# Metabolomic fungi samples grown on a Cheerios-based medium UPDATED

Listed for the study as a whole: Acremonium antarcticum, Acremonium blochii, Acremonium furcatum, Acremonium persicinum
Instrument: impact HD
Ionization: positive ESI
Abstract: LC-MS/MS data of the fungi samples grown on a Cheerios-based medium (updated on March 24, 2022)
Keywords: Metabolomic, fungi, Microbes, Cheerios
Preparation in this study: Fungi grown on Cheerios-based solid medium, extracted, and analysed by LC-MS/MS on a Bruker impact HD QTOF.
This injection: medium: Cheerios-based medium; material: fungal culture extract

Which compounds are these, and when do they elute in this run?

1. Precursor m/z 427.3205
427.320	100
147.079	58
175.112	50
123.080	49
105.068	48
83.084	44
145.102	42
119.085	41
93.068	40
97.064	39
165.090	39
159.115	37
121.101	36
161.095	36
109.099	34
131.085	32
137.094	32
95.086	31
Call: Ion formula C28H43O3+; adduct and structure open. (p = 1.00). Elutes at 5.62 min.

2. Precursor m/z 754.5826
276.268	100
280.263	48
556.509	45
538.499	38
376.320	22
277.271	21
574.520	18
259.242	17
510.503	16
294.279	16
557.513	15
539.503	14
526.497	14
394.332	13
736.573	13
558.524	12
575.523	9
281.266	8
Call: Likely formula C43H79NO9 ([M+H]+, ion C43H80NO9+). (p = 0.99). Elutes at 7.42 min.

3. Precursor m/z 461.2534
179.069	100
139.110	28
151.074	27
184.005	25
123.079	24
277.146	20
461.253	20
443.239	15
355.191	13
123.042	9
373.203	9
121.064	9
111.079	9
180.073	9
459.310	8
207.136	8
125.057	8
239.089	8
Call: Ion formula C26H37O7+; adduct and structure open. (p = 0.97). Elutes at 5.41 min.

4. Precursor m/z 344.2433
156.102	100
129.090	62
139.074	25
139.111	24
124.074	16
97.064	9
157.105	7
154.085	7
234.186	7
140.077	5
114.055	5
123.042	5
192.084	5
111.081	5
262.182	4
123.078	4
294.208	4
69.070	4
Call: Ion formula C18H34NO5+; adduct and structure open. (p = 0.94). Elutes at 4.98 min.

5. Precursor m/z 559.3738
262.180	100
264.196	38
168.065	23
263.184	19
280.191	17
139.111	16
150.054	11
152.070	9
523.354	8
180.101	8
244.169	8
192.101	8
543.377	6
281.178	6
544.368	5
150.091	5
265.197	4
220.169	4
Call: The ion is best explained as C32H51N2O6+. Elutes at 5.98 min.
